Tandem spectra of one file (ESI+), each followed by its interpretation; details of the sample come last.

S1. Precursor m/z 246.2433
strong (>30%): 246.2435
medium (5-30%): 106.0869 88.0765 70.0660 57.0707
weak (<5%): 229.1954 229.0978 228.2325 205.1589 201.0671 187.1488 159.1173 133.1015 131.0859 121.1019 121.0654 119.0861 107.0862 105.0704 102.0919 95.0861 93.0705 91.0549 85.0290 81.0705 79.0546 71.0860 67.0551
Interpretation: The ion is C14H32NO2+. Estimated probability 1.00. It comes off at 15.9 min.
Peak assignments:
m/z 246.2435 C14H32NO2+ (precursor)
m/z 228.2325 C14H30NO+ (loss of H2O)
m/z 121.1019 C9H13+
m/z 107.0862 C8H11+
m/z 95.0861 C7H11+
m/z 93.0705 C7H9+
m/z 81.0705 C6H9+
m/z 79.0546 C6H7+
m/z 71.0860 C5H11+
m/z 67.0551 C5H7+
m/z 57.0707 C4H9+

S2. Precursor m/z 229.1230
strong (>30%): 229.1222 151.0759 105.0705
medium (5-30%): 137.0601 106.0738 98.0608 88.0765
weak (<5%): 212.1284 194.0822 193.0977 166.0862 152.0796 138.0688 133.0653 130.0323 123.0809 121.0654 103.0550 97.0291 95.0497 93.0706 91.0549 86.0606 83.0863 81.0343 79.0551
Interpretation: Ion C15H17O2+, likely [M+H]+ of C15H16O2; structure open. Likely class: Stilbenes. Estimated probability 0.99. It comes off at 15.9 min.
Possible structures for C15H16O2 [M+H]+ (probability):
COc1cc(O)cc(CCc2ccccc2)c1: 29%
other: 71%
Peak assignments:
m/z 229.1222 C15H17O2+ (precursor)
m/z 151.0759 C9H11O2+ (loss of C6H6)
m/z 137.0601 C8H9O2+ (loss of C7H8)
m/z 105.0705 C8H9+
m/z 91.0549 C7H7+
m/z 79.0551 C6H7+

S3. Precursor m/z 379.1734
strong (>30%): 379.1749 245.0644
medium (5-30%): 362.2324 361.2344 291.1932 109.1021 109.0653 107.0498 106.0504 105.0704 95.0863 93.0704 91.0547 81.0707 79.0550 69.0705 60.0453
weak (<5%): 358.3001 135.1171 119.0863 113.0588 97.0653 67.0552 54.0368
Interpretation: Ion C18H28NaO7+, likely [M+Na]+ of C18H28O7; structure open. Estimated probability 0.91. It comes off at 15.9 min.
Peak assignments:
m/z 379.1749 C18H28NaO7+ (precursor)
m/z 245.0644 C8H14NaO7+
m/z 135.1171 C10H15+
m/z 119.0863 C9H11+
m/z 113.0588 C4H10NaO2+
m/z 109.1021 C8H13+
m/z 109.0653 C7H9O+
m/z 107.0498 C7H7O+
m/z 105.0704 C8H9+
m/z 97.0653 C6H9O+
m/z 95.0863 C7H11+
m/z 93.0704 C7H9+
m/z 91.0547 C7H7+
m/z 81.0707 C6H9+
m/z 79.0550 C6H7+
m/z 69.0705 C5H9+
m/z 67.0552 C5H7+

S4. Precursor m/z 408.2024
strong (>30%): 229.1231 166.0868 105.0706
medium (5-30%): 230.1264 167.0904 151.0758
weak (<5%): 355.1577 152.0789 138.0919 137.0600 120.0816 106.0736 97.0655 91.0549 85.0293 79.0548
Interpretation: The ion is C21H30NO7+. Likely class: Stilbenes. Estimated probability 0.99. It comes off at 15.9 min.
Peak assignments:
m/z 229.1231 C15H17O2+
m/z 166.0868 C9H12NO2+
m/z 151.0758 C9H11O2+
m/z 137.0600 C8H9O2+
m/z 105.0706 C8H9+

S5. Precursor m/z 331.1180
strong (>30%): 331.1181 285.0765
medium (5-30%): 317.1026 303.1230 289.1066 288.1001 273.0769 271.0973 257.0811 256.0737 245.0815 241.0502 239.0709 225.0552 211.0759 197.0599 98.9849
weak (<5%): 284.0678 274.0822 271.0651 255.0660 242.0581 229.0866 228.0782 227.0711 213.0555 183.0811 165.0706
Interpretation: The ion is C18H19O6+. Estimated probability 0.98. It comes off at 15.9 min.
Peak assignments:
m/z 331.1181 C18H19O6+ (precursor)
m/z 288.1001 C16H16O5+•
m/z 285.0765 C16H13O5+ (loss of C2H6O)
m/z 273.0769 C15H13O5+ (loss of C3H6O)
m/z 271.0973 C16H15O4+ (loss of C2H4O2)
m/z 256.0737 C15H12O4+•
m/z 255.0660 C15H11O4+ (loss of C3H8O2)
m/z 245.0815 C14H13O4+ (loss of C4H6O2)
m/z 242.0581 C14H10O4+•
m/z 241.0502 C14H9O4+ (loss of C4H10O2)
m/z 239.0709 C15H11O3+ (loss of C3H8O3)
m/z 229.0866 C14H13O3+
m/z 227.0711 C14H11O3+
m/z 225.0552 C14H9O3+
m/z 213.0555 C13H9O3+
m/z 211.0759 C14H11O2+
m/z 197.0599 C13H9O2+
m/z 183.0811 C13H11O+
m/z 165.0706 C13H9+

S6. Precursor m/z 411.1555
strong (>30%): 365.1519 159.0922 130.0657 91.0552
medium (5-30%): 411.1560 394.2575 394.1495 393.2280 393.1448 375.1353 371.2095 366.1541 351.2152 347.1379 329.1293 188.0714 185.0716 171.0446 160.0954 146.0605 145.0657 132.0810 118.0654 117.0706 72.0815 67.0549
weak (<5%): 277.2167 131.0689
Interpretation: Ion C22H23N2O6+, likely [M+H]+ of C22H22N2O6; structure open. Likely class: Carboxylic acids and derivatives. Estimated probability 0.97. It comes off at 16.0 min.
Possible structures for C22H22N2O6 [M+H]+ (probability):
O=C(O)C(Cc1c[nH]c2ccccc12)NC(=O)C(Cc1ccccc1)C(O)C(=O)O (in silico): 10%
other: 90%
Peak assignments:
m/z 411.1560 C22H23N2O6+ (precursor)
m/z 375.1353 C22H19N2O4+ (loss of 2 H2O)
m/z 365.1519 C21H21N2O4+ (loss of CH2O2)
m/z 347.1379 C18H21NO6+•
m/z 329.1293 C21H17N2O2+ (loss of CH6O4)
m/z 188.0714 C11H10NO2+
m/z 185.0716 C11H9N2O+
m/z 171.0446 C11H7O2+
m/z 159.0922 C10H11N2+
m/z 146.0605 C9H8NO+
m/z 145.0657 C10H9O+
m/z 132.0810 C9H10N+
m/z 130.0657 C9H8N+
m/z 118.0654 C8H8N+
m/z 117.0706 C9H9+
m/z 91.0552 C7H7+
m/z 72.0815 C4H10N+
m/z 67.0549 C5H7+

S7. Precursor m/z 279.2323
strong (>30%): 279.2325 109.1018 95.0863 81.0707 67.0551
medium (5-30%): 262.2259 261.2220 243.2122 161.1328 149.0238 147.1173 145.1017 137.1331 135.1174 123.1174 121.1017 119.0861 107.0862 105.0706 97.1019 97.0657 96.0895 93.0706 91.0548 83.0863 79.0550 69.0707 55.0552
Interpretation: The ion is C18H31O2+. Likely class: Fatty Acyls. Estimated probability 1.00. It comes off at 16.0 min.
Peak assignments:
m/z 279.2325 C18H31O2+ (precursor)
m/z 261.2220 C18H29O+ (loss of H2O)
m/z 243.2122 C18H27+ (loss of 2 H2O)
m/z 161.1328 C12H17+
m/z 147.1173 C11H15+
m/z 145.1017 C11H13+
m/z 137.1331 C10H17+
m/z 135.1174 C10H15+
m/z 123.1174 C9H15+
m/z 121.1017 C9H13+
m/z 119.0861 C9H11+
m/z 109.1018 C8H13+
m/z 107.0862 C8H11+
m/z 105.0706 C8H9+
m/z 97.1019 C7H13+
m/z 97.0657 C6H9O+
m/z 95.0863 C7H11+
m/z 93.0706 C7H9+
m/z 91.0548 C7H7+
m/z 83.0863 C6H11+
m/z 81.0707 C6H9+
m/z 79.0550 C6H7+
m/z 69.0707 C5H9+
m/z 67.0551 C5H7+
m/z 55.0552 C4H7+

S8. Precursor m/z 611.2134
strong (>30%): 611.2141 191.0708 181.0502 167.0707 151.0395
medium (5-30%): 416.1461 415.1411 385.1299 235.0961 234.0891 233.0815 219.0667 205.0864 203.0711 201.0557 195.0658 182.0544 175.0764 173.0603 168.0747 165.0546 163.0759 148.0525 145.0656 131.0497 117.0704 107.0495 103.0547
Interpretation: The ion is C32H35O12+. Likely class: Furanoid lignans. Estimated probability 0.95. It comes off at 16.0 min.
Peak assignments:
m/z 611.2141 C32H35O12+ (precursor)
m/z 415.1411 C22H23O8+
m/z 385.1299 C21H21O7+
m/z 233.0815 C13H13O4+
m/z 219.0667 C12H11O4+
m/z 205.0864 C12H13O3+
m/z 203.0711 C12H11O3+
m/z 201.0557 C12H9O3+
m/z 195.0658 C10H11O4+
m/z 191.0708 C11H11O3+
m/z 181.0502 C9H9O4+
m/z 175.0764 C11H11O2+
m/z 173.0603 C11H9O2+
m/z 167.0707 C9H11O3+
m/z 165.0546 C9H9O3+
m/z 163.0759 C10H11O2+
m/z 151.0395 C8H7O3+
m/z 148.0525 C9H8O2+•
m/z 145.0656 C10H9O+
m/z 131.0497 C9H7O+
m/z 117.0704 C9H9+
m/z 107.0495 C7H7O+
m/z 103.0547 C8H7+

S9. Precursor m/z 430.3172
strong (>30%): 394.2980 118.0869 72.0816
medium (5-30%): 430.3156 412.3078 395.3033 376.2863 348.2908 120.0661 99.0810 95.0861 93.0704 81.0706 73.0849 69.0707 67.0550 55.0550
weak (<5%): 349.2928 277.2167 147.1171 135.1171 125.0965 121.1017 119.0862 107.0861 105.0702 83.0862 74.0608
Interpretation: Ion C23H44NO6+, likely [M+H]+ of C23H43NO6; structure open. Likely class: Carboxylic acids and derivatives. Estimated probability 0.98. It comes off at 16.0 min.
Peak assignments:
m/z 430.3156 C23H44NO6+ (precursor)
m/z 412.3078 C23H42NO5+ (loss of H2O)
m/z 394.2980 C23H40NO4+ (loss of 2 H2O)
m/z 376.2863 C23H38NO3+ (loss of 3 H2O)
m/z 348.2908 C22H38NO2+ (loss of CH6O4)
m/z 147.1171 C11H15+
m/z 121.1017 C9H13+
m/z 120.0661 C4H10NO3+
m/z 119.0862 C9H11+
m/z 118.0869 C5H12NO2+
m/z 107.0861 C8H11+
m/z 99.0810 C6H11O+
m/z 95.0861 C7H11+
m/z 93.0704 C7H9+
m/z 83.0862 C6H11+
m/z 81.0706 C6H9+
m/z 72.0816 C4H10N+
m/z 69.0707 C5H9+
m/z 67.0550 C5H7+
m/z 55.0550 C4H7+

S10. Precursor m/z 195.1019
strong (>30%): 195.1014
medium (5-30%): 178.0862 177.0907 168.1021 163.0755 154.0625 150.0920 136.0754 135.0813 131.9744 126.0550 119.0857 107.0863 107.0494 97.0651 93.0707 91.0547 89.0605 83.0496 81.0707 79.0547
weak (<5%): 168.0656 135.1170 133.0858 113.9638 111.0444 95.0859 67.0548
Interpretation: The ion is C11H15O3+. Estimated probability 1.00. It comes off at 16.0 min.
Peak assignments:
m/z 195.1014 C11H15O3+ (precursor)
m/z 163.0755 C10H11O2+ (loss of CH4O)
m/z 154.0625 C8H10O3+•
m/z 135.0813 C9H11O+ (loss of C2H4O2)
m/z 119.0857 C9H11+ (loss of C2H4O3)
m/z 111.0444 C6H7O2+ (loss of C5H8O)
m/z 107.0863 C8H11+ (loss of C3H4O3)
m/z 107.0494 C7H7O+ (loss of C4H8O2)
m/z 97.0651 C6H9O+ (loss of C5H6O2)
m/z 95.0859 C7H11+
m/z 93.0707 C7H9+
m/z 91.0547 C7H7+
m/z 83.0496 C5H7O+
m/z 81.0707 C6H9+
m/z 79.0547 C6H7+
m/z 67.0548 C5H7+

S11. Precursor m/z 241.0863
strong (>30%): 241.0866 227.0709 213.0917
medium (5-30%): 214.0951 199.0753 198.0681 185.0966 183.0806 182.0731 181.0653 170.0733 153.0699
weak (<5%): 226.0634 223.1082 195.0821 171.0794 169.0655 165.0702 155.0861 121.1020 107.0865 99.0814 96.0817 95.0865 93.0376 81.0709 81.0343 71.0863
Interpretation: The ion is C15H13O3+. Estimated probability 1.00. It comes off at 16.1 min.
Peak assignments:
m/z 241.0866 C15H13O3+ (precursor)
m/z 227.0709 C14H11O3+ (loss of CH2)
m/z 213.0917 C14H13O2+ (loss of CO)
m/z 198.0681 C13H10O2+•
m/z 185.0966 C13H13O+ (loss of C2O2)
m/z 183.0806 C13H11O+ (loss of C2H2O2)
m/z 182.0731 C13H10O+•
m/z 181.0653 C13H9O+ (loss of C2H4O2)
m/z 165.0702 C13H9+ (loss of C2H4O3)
m/z 153.0699 C12H9+ (loss of C3H4O3)

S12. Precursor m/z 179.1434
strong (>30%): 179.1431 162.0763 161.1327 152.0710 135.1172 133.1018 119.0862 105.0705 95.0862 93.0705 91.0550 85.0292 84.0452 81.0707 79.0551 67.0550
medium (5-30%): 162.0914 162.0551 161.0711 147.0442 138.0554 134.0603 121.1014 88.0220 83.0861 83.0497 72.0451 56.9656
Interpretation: The ion is C12H19O+. Estimated probability 1.00. It comes off at 16.1 min.
Peak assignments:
m/z 179.1431 C12H19O+ (precursor)
m/z 161.1327 C12H17+ (loss of H2O)
m/z 135.1172 C10H15+ (loss of C2H4O)
m/z 133.1018 C10H13+ (loss of C2H6O)
m/z 121.1014 C9H13+ (loss of C3H6O)
m/z 119.0862 C9H11+ (loss of C3H8O)
m/z 105.0705 C8H9+ (loss of C4H10O)
m/z 95.0862 C7H11+ (loss of C5H8O)
m/z 93.0705 C7H9+ (loss of C5H10O)
m/z 91.0550 C7H7+ (loss of C5H12O)
m/z 83.0861 C6H11+ (loss of C6H8O)
m/z 83.0497 C5H7O+ (loss of C7H12)
m/z 81.0707 C6H9+ (loss of C6H10O)
m/z 79.0551 C6H7+
m/z 67.0550 C5H7+

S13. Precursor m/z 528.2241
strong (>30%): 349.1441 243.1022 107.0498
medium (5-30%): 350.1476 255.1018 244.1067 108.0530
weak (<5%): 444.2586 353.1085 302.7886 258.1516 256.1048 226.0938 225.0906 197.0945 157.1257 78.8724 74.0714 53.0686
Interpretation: Ion C28H34NO9+, likely [M+NH4]+ of C28H30O9; structure open. Estimated probability 0.98. It comes off at 16.1 min.
Peak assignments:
m/z 243.1022 C15H15O3+
m/z 107.0498 C7H7O+

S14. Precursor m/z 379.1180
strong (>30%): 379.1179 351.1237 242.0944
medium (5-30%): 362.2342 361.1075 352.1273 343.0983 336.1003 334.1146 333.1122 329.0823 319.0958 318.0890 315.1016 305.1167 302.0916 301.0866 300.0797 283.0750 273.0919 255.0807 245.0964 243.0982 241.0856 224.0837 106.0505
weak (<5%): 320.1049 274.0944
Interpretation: Ion C22H19O6+, likely [M+H]+ of C22H18O6; structure open. Estimated probability 0.99. It comes off at 16.1 min.
Peak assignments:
m/z 379.1179 C22H19O6+ (precursor)
m/z 351.1237 C21H19O5+ (loss of CO)
m/z 343.0983 C22H15O4+ (loss of 2 H2O)
m/z 336.1003 C20H16O5+•
m/z 329.0823 C21H13O4+ (loss of CH6O2)
m/z 273.0919 C19H13O2+
m/z 242.0944 C15H14O3+•

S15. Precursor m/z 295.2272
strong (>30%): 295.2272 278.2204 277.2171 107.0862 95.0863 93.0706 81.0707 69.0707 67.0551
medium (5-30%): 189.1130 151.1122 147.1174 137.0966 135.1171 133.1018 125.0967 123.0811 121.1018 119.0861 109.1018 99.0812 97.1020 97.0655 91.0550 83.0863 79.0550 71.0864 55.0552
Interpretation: The ion is C18H31O3+. Estimated probability 1.00. It comes off at 16.2 min.
Peak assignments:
m/z 295.2272 C18H31O3+ (precursor)
m/z 277.2171 C18H29O2+ (loss of H2O)
m/z 151.1122 C10H15O+
m/z 147.1174 C11H15+
m/z 137.0966 C9H13O+
m/z 135.1171 C10H15+
m/z 133.1018 C10H13+
m/z 125.0967 C8H13O+
m/z 123.0811 C8H11O+
m/z 121.1018 C9H13+
m/z 119.0861 C9H11+
m/z 109.1018 C8H13+
m/z 107.0862 C8H11+
m/z 99.0812 C6H11O+
m/z 97.1020 C7H13+
m/z 97.0655 C6H9O+
m/z 95.0863 C7H11+
m/z 93.0706 C7H9+
m/z 91.0550 C7H7+
m/z 83.0863 C6H11+
m/z 81.0707 C6H9+
m/z 79.0550 C6H7+
m/z 71.0864 C5H11+
m/z 69.0707 C5H9+
m/z 67.0551 C5H7+
m/z 55.0552 C4H7+

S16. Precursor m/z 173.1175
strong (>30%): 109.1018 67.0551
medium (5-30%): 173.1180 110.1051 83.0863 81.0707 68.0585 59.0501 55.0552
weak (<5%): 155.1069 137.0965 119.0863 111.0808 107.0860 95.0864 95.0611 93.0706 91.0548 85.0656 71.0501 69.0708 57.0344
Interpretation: Ion C9H17O3+, likely [M+H]+ of C9H16O3; structure open. Estimated probability 0.96. It comes off at 16.2 min.
Possible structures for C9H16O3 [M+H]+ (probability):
FA 9:1+1O, O=CCCCCCCCC(=O)O: 14%
other: 86%
Peak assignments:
m/z 173.1180 C9H17O3+ (precursor)
m/z 119.0863 C9H11+ (loss of 3 H2O)
m/z 109.1018 C8H13+ (loss of CH2O2 + H2O)
m/z 95.0864 C7H11+ (loss of C2H6O3)
m/z 91.0548 C7H7+ (loss of C2H10O3)
m/z 83.0863 C6H11+ (loss of C3H6O3)
m/z 81.0707 C6H9+ (loss of C3H8O3)
m/z 67.0551 C5H7+
m/z 59.0501 C3H7O+
m/z 55.0552 C4H7+

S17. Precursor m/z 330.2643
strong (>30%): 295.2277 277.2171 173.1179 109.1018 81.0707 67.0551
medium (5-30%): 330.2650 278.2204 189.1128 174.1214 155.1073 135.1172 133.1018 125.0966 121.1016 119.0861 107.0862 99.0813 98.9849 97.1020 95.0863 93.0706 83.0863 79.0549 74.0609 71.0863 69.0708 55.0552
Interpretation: The ion is C18H36NO4+. Estimated probability 1.00. It comes off at 16.2 min.
Peak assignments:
m/z 330.2650 C18H36NO4+ (precursor)
m/z 295.2277 C18H31O3+ (loss of H2O + NH3)
m/z 277.2171 C18H29O2+ (loss of 2 H2O + NH3)
m/z 189.1128 C9H17O4+
m/z 173.1179 C9H17O3+
m/z 155.1073 C9H15O2+
m/z 135.1172 C10H15+
m/z 133.1018 C10H13+
m/z 125.0966 C8H13O+
m/z 121.1016 C9H13+
m/z 119.0861 C9H11+
m/z 109.1018 C8H13+
m/z 107.0862 C8H11+
m/z 99.0813 C6H11O+
m/z 97.1020 C7H13+
m/z 95.0863 C7H11+
m/z 93.0706 C7H9+
m/z 83.0863 C6H11+
m/z 81.0707 C6H9+
m/z 79.0549 C6H7+
m/z 71.0863 C5H11+
m/z 69.0708 C5H9+
m/z 67.0551 C5H7+
m/z 55.0552 C4H7+

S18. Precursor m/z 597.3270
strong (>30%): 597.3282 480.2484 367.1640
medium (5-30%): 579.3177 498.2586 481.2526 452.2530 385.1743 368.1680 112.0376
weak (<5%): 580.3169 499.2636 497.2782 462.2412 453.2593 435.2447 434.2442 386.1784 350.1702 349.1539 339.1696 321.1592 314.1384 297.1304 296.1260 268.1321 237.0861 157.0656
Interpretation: Ion C30H46N4NaO7+, likely [M+Na]+ of C30H46N4O7; structure open. Estimated probability 0.97. It comes off at 16.2 min.
Peak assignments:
m/z 597.3282 C30H46N4NaO7+ (precursor)
m/z 579.3177 C30H44N4NaO6+ (loss of H2O)
m/z 480.2484 C25H35N3NaO5+
m/z 434.2442 C24H33N3NaO3+
m/z 385.1743 C16H25N4O7+
m/z 350.1702 C15H25N3NaO5+
m/z 349.1539 C19H22N2NaO3+
m/z 339.1696 C18H24N2NaO3+
m/z 314.1384 C16H21NNaO4+
m/z 296.1260 C13H18N3O5+
m/z 268.1321 C15H19NNaO2+
m/z 237.0861 C9H14N2NaO4+
m/z 112.0376 C3H7NNaO2+

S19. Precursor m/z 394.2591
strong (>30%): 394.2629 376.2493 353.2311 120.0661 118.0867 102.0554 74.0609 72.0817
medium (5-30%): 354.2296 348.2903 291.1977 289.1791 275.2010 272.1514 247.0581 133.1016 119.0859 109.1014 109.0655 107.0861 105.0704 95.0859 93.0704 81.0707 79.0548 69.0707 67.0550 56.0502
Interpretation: The ion is C22H36NO5+. Estimated probability 0.99. It comes off at 16.2 min.
Peak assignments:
m/z 394.2629 C22H36NO5+ (precursor)
m/z 376.2493 C22H34NO4+ (loss of H2O)
m/z 354.2296 C19H32NO5+ (loss of C3H4)
m/z 291.1977 C18H27O3+
m/z 272.1514 C13H22NO5+
m/z 133.1016 C10H13+
m/z 120.0661 C4H10NO3+
m/z 119.0859 C9H11+
m/z 118.0867 C5H12NO2+
m/z 109.1014 C8H13+
m/z 109.0655 C7H9O+
m/z 107.0861 C8H11+
m/z 105.0704 C8H9+
m/z 102.0554 C4H8NO2+
m/z 95.0859 C7H11+
m/z 93.0704 C7H9+
m/z 81.0707 C6H9+
m/z 79.0548 C6H7+
m/z 74.0609 C3H8NO+
m/z 72.0817 C4H10N+
m/z 69.0707 C5H9+
m/z 67.0550 C5H7+
m/z 56.0502 C3H6N+

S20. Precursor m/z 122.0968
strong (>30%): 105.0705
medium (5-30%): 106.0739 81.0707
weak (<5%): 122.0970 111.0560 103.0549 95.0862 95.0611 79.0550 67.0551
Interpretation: The ion is C8H12N+. Estimated probability 1.00. It comes off at 16.2 min.
Peak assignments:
m/z 122.0970 C8H12N+ (precursor)
m/z 105.0705 C8H9+ (loss of NH3)
m/z 81.0707 C6H9+ (loss of C2H3N)

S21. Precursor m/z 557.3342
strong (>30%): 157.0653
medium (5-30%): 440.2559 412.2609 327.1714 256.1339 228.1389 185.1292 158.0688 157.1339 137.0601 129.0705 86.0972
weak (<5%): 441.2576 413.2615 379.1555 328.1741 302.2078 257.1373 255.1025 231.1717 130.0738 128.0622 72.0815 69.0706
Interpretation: Ion C30H45N4O6+, likely [M+H]+ of C30H44N4O6; structure open. Likely class: Carboxylic acids and derivatives. Estimated probability 0.95. It comes off at 16.2 min.
Possible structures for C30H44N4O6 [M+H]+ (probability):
Turnagainolide B, CCC(C)C1NC(=O)C(C)NC(=O)C(C(C)C)NC(=O)CC(C=Cc2ccccc2)OC(=O)C(C(C)C)NC1=O: 30%
CCC(C)C(NC(=O)C(C)NC(=O)C(NC(=O)C=CC=Cc1ccccc1)C(C)C)C(=O)NC(C(=O)O)C(C)C (in silico): 8%
other: 62%
Peak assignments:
m/z 440.2559 C25H34N3O4+
m/z 412.2609 C24H34N3O3+
m/z 327.1714 C19H23N2O3+
m/z 256.1339 C16H18NO2+
m/z 228.1389 C15H18NO+
m/z 185.1292 C9H17N2O2+
m/z 157.1339 C8H17N2O+
m/z 157.0653 C11H9O+
m/z 137.0601 C8H9O2+
m/z 129.0705 C10H9+
m/z 86.0972 C5H12N+

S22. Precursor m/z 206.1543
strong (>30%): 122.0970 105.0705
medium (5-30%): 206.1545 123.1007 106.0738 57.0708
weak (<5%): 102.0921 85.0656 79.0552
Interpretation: Ion C13H20NO+, likely [M+H]+ of C13H19NO; structure open. Likely class: Fatty Acyls. Estimated probability 0.98. It comes off at 16.3 min.
Possible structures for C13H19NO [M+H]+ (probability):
N-(2-phenylethyl)pentanamide, CCCCC(=O)NCCc1ccccc1: 19%
3-methyl-n-(2-phenylethyl)butanamide, CC(C)CC(=O)NCCc1ccccc1: 19%
2-Methylbutyric acid 2-phenylethylamide, CCC(C)C(=O)NCCc1ccccc1: 3%
other: 59%
Peak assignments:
m/z 206.1545 C13H20NO+ (precursor)
m/z 122.0970 C8H12N+ (loss of C5H8O)
m/z 105.0705 C8H9+
m/z 85.0656 C5H9O+
m/z 57.0708 C4H9+

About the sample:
Organism: Cyrtopodium glutiniferum
Mass spectrometer: Q Exactive Plus
Preparation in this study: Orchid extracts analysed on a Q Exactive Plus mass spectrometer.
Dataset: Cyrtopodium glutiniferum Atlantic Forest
